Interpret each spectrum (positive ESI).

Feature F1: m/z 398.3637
* 86.096[14] (C5H12N+)
* 157.101[7] (C12H13+)
* 171.115[5]
* 284.295[15] (C18H38NO+ (C6H10O2 lost))
* 352.357[96] (C23H46NO+ (CH2O2 lost))
* 398.362[100] (C24H48NO3+ (precursor))
Annotation: Ion formula C24H48NO3+; adduct and structure open. Eluted at 15.9 min.
Possible structures for C24H47NO3 [M+H]+ (probability): 2-(octadecanoylamino)hexanoic acid, CCCCCCCCCCCCCCCCCC(=O)NC(CCCC)C(=O)O (0.11); 3-methyl-2-(octadecanoylamino)pentanoic acid, CCCCCCCCCCCCCCCCCC(=O)NC(C(=O)O)C(C)CC (0.06); 2-amino-2-butyl-18-methyl-3-oxononadecanoic acid, CCCCC(N)(C(=O)O)C(=O)CCCCCCCCCCCCCCC(C)C (0.03); not listed (0.80)

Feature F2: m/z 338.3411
* 69.069[9] (C5H9+)
* 81.069[10] (C6H9+)
* 83.085[22] (C6H11+)
* 95.085[12] (C7H11+)
* 97.101[16] (C7H13+)
* 109.101[8] (C8H13+)
* 121.101[8] (C9H13+)
* 303.304[9] (C22H39+ (H2O + NH3 lost))
* 321.315[21] (C22H41O+ (NH3 lost))
* 338.341[100] (C22H44NO+ (precursor))
Annotation: C22H43NO, [M+H]+: FA 22:1 amide or an isomer (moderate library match). Double-bond position and branching are not determined. (fatty acid amide). Eluted at 19.7 min.

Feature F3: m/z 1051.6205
* 88.039[17] (C3H6NO2+)
* 106.049[18] (C3H8NO3+)
* 155.010[12] (C3H8O5P+)
* 260.053[7] (C6H15NO8P+)
* 341.305[100] (C21H41O3+)
* 354.299[8] (C21H40NO3+)
* 421.271[23]
* 508.302[5]
* 526.313[62]
* 1051.619[21] (C48H97N2O18P2+ (precursor))
Annotation: Ion formula C48H97N2O18P2+; adduct and structure open. Likely class: Glycerophospholipids. Eluted at 13.5 min.

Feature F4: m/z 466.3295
* 84.081[10] (C5H10N+)
* 98.984[8] (H4O4P+)
* 155.010[10] (C3H8O5P+)
* 294.315[93] (C20H40N+ (C3H9O6P lost))
* 295.319[20]
* 312.326[21] (C20H42NO+ (C3H7O5P lost))
* 423.285[3]
* 448.317[9] (C23H47NO5P+ (H2O lost))
* 466.328[100] (C23H49NO6P+ (precursor))
Annotation: Ion C23H49NO6P+, likely [M+H]+ of C23H48NO6P; structure open. Likely class: Glycerophospholipids. Eluted at 14.5 min.
Possible structures for C23H48NO6P [M+H]+ (probability): CCCCCCCCC=CCCCCCCCCNCCOP(=O)(O)OCC(O)CO (in silico) (0.09); not listed (0.91)

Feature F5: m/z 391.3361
* 81.069[8] (C6H9+)
* 95.085[11] (C7H11+)
* 105.070[8] (C8H9+)
* 109.101[5] (C8H13+)
* 142.078[5]
* 157.101[79] (C12H13+)
* 159.116[22] (C12H15+)
* 183.116[6] (C14H15+)
* 389.362[7]
* 391.335[100] (C29H43+ (precursor))
Annotation: Ion formula probably C29H43+. Another ion of the same compound would help confirm this. Eluted at 17.9 min.

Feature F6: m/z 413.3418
* 95.085[6] (C7H11+)
* 145.101[7] (C11H13+)
* 173.096[100] (C12H13O+)
* 175.111[23] (C12H15O+)
* 187.112[5] (C13H15O+)
* 191.107[85] (C12H15O2+)
* 213.127[6] (C15H17O+)
* 215.143[4] (C15H19O+ (C13H26O lost))
* 395.330[17] (C28H43O+ (H2O lost))
* 413.341[57] (C28H45O2+ (precursor))
Annotation: Ion C28H45O2+, likely [M+H]+ of C28H44O2; structure open. Likely class: Steroids and steroid derivatives. Eluted at 17.3 min.
Possible structures for C28H44O2 [M+H]+ (probability): CC(C)C(C)CCC(C)C1CCC2C3=C(CCC21C)C1(C)CCC(O)CC1=CC3=O (in silico) (0.20); not listed (0.80)

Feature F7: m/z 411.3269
* 81.070[5] (C6H9+)
* 95.085[9] (C7H11+)
* 105.070[4] (C8H9+)
* 123.116[6] (C9H15+)
* 145.101[10] (C11H13+)
* 173.096[100] (C12H13O+)
* 175.111[17] (C12H15O+)
* 191.106[66] (C12H15O2+)
* 213.127[5] (C15H17O+ (C13H26O lost))
* 411.325[42] (C28H43O2+ (precursor))
Annotation: Ion formula C28H43O2+; adduct and structure open. Likely class: Steroids and steroid derivatives. Eluted at 16.3 min.

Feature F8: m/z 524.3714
* 86.096[19] (C5H12N+)
* 104.107[50] (C5H14NO+)
* 125.000[15] (C2H6O4P+)
* 166.063[5] (C5H13NO3P+)
* 184.073[100]
* 185.076[7]
* 341.305[6] (C21H41O3+ (C5H14NO4P lost))
* 524.370[67] (C26H55NO7P+ (precursor))
Annotation: lysophosphatidylcholine; LPC 18:0; C26H54NO7P; [M+H]+. The spectrum gives chain length, not branching or attachment site. Eluted at 14.0 min.

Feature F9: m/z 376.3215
* 94.065[12] (C6H8N+)
* 108.081[13] (C7H10N+)
* 120.080[15] (C8H10N+)
* 122.096[16] (C8H12N+)
* 134.096[27] (C9H12N+)
* 162.091[7] (C10H12NO+)
* 304.300[27] (C21H38N+ (C3H4O2 lost))
* 330.315[18] (C23H40N+ (CH2O2 lost))
* 332.332[23] (C23H42N+ (CO2 lost))
* 376.321[100] (C24H42NO2+ (precursor))
Annotation: Ion formula C24H42NO2+; adduct and structure open. Eluted at 15.9 min.

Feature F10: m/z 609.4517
* 95.085[20] (C7H11+)
* 109.101[16] (C8H13+)
* 119.086[17] (C9H11+)
* 147.117[17] (C11H15+)
* 161.132[21] (C12H17+)
* 173.132[15] (C13H17+)
* 184.073[20]
* 259.206[22] (C18H27O+)
* 333.243[48] (C21H33O3+)
* 609.450[100] (C39H61O5+ (precursor))
Annotation: Formula only (level 4): C39H60O5, [M+H]+. Eluted at 17.3 min.

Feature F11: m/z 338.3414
* 69.069[7]
* 81.069[6] (C6H9+)
* 83.085[12] (C6H11+)
* 95.085[7] (C7H11+)
* 97.100[11] (C7H13+)
* 100.075[6] (C5H10NO+)
* 114.091[5] (C6H12NO+)
* 303.304[8] (C22H39+ (H2O + NH3 lost))
* 321.314[20] (C22H41O+ (NH3 lost))
* 338.341[100] (C22H44NO+ (precursor))
Annotation: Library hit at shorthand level: FA 22:1 amide | C22H43NO | [M+H]+. (fatty acid amide). Eluted at 19.0 min.

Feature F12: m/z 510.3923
* 86.096[24] (C5H12N+)
* 104.107[95] (C5H14NO+)
* 105.110[6]
* 125.000[28] (C2H6O4P+)
* 166.063[10] (C5H13NO3P+)
* 184.073[54]
* 185.076[3]
* 510.391[100] (C26H57NO6P+ (precursor))
Annotation: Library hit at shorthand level: LPC O-18:0 | C26H56NO6P | [M+H]+. The spectrum gives chain length, not branching or attachment site. (ether lysophosphatidylcholine). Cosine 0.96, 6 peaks. Eluted at 14.6 min.

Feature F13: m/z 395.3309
* 69.070[14] (C5H9+)
* 125.132[14] (C9H17+)
* 157.101[39] (C12H13+)
* 183.116[16] (C14H15+)
* 195.117[24] (C15H15+)
* 209.132[21] (C16H17+ (C12H26O lost))
* 211.147[20] (C16H19+ (C12H24O lost))
* 251.178[17] (C19H23+ (C9H20O lost))
* 377.319[100] (C28H41+ (H2O lost))
* 395.329[34] (C28H43O+ (precursor))
Annotation: Ion formula C28H43O+; adduct and structure open. Eluted at 17.8 min.

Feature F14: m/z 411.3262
* 69.070[6] (C5H9+)
* 83.084[5] (C6H11+)
* 107.085[4] (C8H11+)
* 145.101[10] (C11H13+)
* 173.096[100] (C12H13O+)
* 175.111[21] (C12H15O+)
* 191.106[85] (C12H15O2+)
* 215.142[8] (C15H19O+ (C13H24O lost))
* 393.315[22] (C28H41O+ (H2O lost))
* 411.325[84] (C28H43O2+ (precursor))
Annotation: Ion formula C28H43O2+; adduct and structure open. Likely class: Steroids and steroid derivatives. Eluted at 17.0 min.

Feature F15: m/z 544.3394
* 86.096[10] (C5H12N+)
* 104.106[4] (C5H14NO+)
* 124.999[9] (C2H6O4P+)
* 184.073[100]
* 185.076[6]
* 544.339[17] (C28H51NO7P+ (precursor))
Annotation: lysophosphatidylcholine; LPC 20:4; C28H50NO7P; [M+H]+. The chain is known only by its carbons and double bonds. Eluted at 12.2 min.

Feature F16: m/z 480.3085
* 83.085[8] (C6H11+)
* 97.101[6] (C7H13+)
* 104.107[8]
* 129.054[5] (C6H9O3+)
* 184.073[4]
* 308.295[33] (C20H38NO+ (C3H9O6P lost))
* 339.289[100] (C21H39O3+ (C2H8NO4P lost))
* 419.255[6] (C21H40O6P+ (C2H7NO lost))
* 462.297[8] (C23H45NO6P+ (H2O lost))
* 480.308[22] (C23H47NO7P+ (precursor))
Annotation: LPE 18:1, C23H46NO7P, [M+H]+; lysophosphatidylethanolamine by its class-specific fragments. Eluted at 13.8 min.

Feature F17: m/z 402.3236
* 85.028[28]
* 118.087[5]
* 136.061[100] (C5H6N5+)
* 137.064[7]
* 358.298[4]
* 400.341[19]
* 402.322[49] (C23H40N5O+ (precursor))
Annotation: Ion C23H40N5O+, likely [M+H]+ of C23H39N5O; structure open. Eluted at 14.8 min.
Possible structures for C23H39N5O [M+H]+ (probability): CCCCCCCCCCCCCCCCCC(=O)Nc1ncnc2nc[nH]c12 (in silico) (0.20); not listed (0.80)

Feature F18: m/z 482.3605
* 86.096[23] (C5H12N+)
* 98.984[2] (H4O4P+)
* 104.107[74] (C5H14NO+)
* 105.110[6]
* 124.999[26] (C2H6O4P+)
* 166.062[10] (C5H13NO3P+)
* 184.073[45]
* 185.076[3]
* 482.361[100] (C24H53NO6P+ (precursor))
Annotation: C24H52NO6P, seen as [M+H]+: LPC O-16:0. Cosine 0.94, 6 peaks. Eluted at 13.1 min.

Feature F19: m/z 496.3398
* 86.096[22] (C5H12N+)
* 104.107[60] (C5H14NO+)
* 105.110[4]
* 124.999[20] (C2H6O4P+)
* 166.062[7] (C5H13NO3P+)
* 184.073[100]
* 185.076[8]
* 313.274[5] (C19H37O3+ (C5H14NO4P lost))
* 478.329[4] (C24H49NO6P+ (H2O lost))
* 496.339[100] (C24H51NO7P+ (precursor))
Annotation: Level 3: LPC 16:0 | C24H50NO7P | [M+H]+. The spectrum gives chain length, not branching or attachment site. Eluted at 12.8 min.

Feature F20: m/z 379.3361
* 81.069[8] (C6H9+)
* 95.085[15] (C7H11+)
* 109.101[4] (C8H13+)
* 143.085[5] (C11H11+)
* 157.101[54] (C12H13+)
* 159.116[21] (C12H15+)
* 183.117[8] (C14H15+ (C14H28 lost))
* 211.148[6] (C16H19+ (C12H24 lost))
* 379.335[100] (C28H43+ (precursor))
Annotation: Ion formula probably C28H43+. Eluted at 18.4 min.

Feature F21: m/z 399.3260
* 81.069[4]
* 95.086[10] (C7H11+)
* 145.101[6] (C11H13+)
* 173.096[100] (C12H13O+)
* 175.111[27] (C12H15O+)
* 191.106[84] (C12H15O2+)
* 213.127[5] (C15H17O+ (C12H26O lost))
* 227.144[4]
* 381.315[29] (C27H41O+ (H2O lost))
* 399.325[74] (C27H43O2+ (precursor))
Annotation: Ion C27H43O2+, likely [M+H]+ of C27H42O2; structure open. Likely class: Steroids and steroid derivatives. Eluted at 16.9 min.
Possible structures for C27H42O2 [M+H]+ (probability): CC(C)CCCC(C)C1CCC2C3=C(CCC21C)C1(C)CCC(O)CC1=CC3=O (0.44); CC1=C(C=CC2=CCCC3(C)C2CCC3C(C)CCCC(C)C)CC(O)CC1=O (0.06); not listed (0.50)

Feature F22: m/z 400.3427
* 85.028[100] (C4H5O2+)
* 86.031[5]
* 136.062[36]
* 144.101[6] (C7H14NO2+)
* 341.269[3]
* 400.341[77] (C23H46NO4+ (precursor))
Annotation: [M+H]+ of CAR 16:0, C23H45NO4 (rule-based lipid annotation). Eluted at 14.7 min.

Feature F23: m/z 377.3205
* 83.085[3] (C6H11+)
* 142.077[5] (C11H10+•)
* 157.101[39] (C12H13+)
* 159.117[10] (C12H15+)
* 183.117[4] (C14H15+ (C14H26 lost))
* 195.117[11] (C15H15+ (C13H26 lost))
* 209.132[12] (C16H17+ (C12H24 lost))
* 223.148[11] (C17H19+ (C11H22 lost))
* 377.319[100] (C28H41+ (precursor))
Annotation: Ion formula C28H41+; adduct and structure open. Eluted at 17.8 min.

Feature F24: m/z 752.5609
* 81.069[36] (C6H9+)
* 95.085[36] (C7H11+)
* 109.101[21] (C8H13+)
* 168.078[47] (C5H15NO3P+)
* 280.264[22] (C18H34NO+)
* 361.274[100] (C23H37O3+)
* 392.292[54]
* 572.503[40] (C37H66NO3+ (C6H13O4P lost))
* 734.552[23]
* 752.556[91] (C43H79NO7P+ (precursor))
Annotation: Ion formula C43H79NO7P+; adduct and structure open. Likely class: Glycerophospholipids. Eluted at 20.1 min.

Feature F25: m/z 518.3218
* 86.096[20] (C5H12N+)
* 104.107[92] (C5H14NO+)
* 146.981[29] (C2H5NaO4P+)
* 313.274[17] (C19H37O3+)
* 459.248[24] (C21H41NaO7P+ (C3H9N lost))
* 518.320[100] (C24H50NNaO7P+ (precursor))
Annotation: C24H50NO7P, seen as [M+Na]+: LPC 16:0. The spectrum gives chain length, not branching or attachment site. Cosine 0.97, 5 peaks. Eluted at 12.8 min.

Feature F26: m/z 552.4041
* 86.096[16] (C5H12N+)
* 104.107[52] (C5H14NO+)
* 125.000[11] (C2H6O4P+)
* 184.073[100]
* 369.337[5] (C23H45O3+ (C5H14NO4P lost))
* 552.401[56] (C28H59NO7P+ (precursor))
Annotation: Lipid: LPC 20:0 (C28H58NO7P, [M+H]+). The spectrum gives chain length, not branching or attachment site. Eluted at 15.5 min.

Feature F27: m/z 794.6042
* 86.096[12] (C5H12N+)
* 104.107[10] (C5H14NO+)
* 124.999[10] (C2H6O4P+)
* 184.073[100]
* 185.076[11]
* 794.602[8] (C46H85NO7P+ (precursor))
Annotation: [M+H]+ of PC O-38:5, C46H84NO7P (rule-based lipid annotation). Only the total of carbons and double bonds is known. Eluted at 19.8 min.

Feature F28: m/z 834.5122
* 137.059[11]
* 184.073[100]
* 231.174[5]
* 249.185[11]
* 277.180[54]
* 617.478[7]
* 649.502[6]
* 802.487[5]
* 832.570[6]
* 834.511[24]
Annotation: No annotation. Eluted at 17.9 min.

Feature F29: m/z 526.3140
* 88.039[28] (C3H6NO2+)
* 98.984[21] (H4O4P+)
* 106.049[21] (C3H8NO3+)
* 155.010[14] (C3H8O5P+)
* 341.305[100] (C21H41O3+ (C3H8NO6P lost))
* 342.308[20]
* 354.300[12] (C21H40NO3+ (C3H9O6P lost))
* 421.271[22] (C21H42O6P+ (C3H7NO3 lost))
* 508.303[12] (C24H47NO8P+ (H2O lost))
* 526.313[14] (C24H49NO9P+ (precursor))
Annotation: Ion formula C24H49NO9P+; adduct and structure open. Likely class: Glycerophospholipids. Eluted at 13.5 min.

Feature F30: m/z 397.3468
* 157.101[26] (C12H13+)
* 159.117[19] (C12H15+)
* 183.116[20] (C14H15+)
* 185.131[17] (C14H17+)
* 197.133[23] (C15H17+)
* 211.147[30] (C16H19+ (C12H26O lost))
* 213.163[16] (C16H21+ (C12H24O lost))
* 225.164[23] (C17H21+ (C11H24O lost))
* 379.336[45] (C28H43+ (H2O lost))
* 397.346[100] (C28H45O+ (precursor))
Annotation: Ion formula C28H45O+; adduct and structure open. Eluted at 18.3 min.
Possible structures for C28H44O [M+H]+ (probability): Cc1c2c(cc3c1CCC1(C)C3CCC1C(C)CCC(C)C(C)C)CC(O)CC2 (0.11); not listed (0.89)

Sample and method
Sample origin: Orbicella faveolata
Mass spectrometer: impact II
Preparation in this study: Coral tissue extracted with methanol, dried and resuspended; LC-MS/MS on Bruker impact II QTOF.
Health: healthy (SCTLD absent)
Time: Fall
Material: coral tissue extract
Setting: Sand
Data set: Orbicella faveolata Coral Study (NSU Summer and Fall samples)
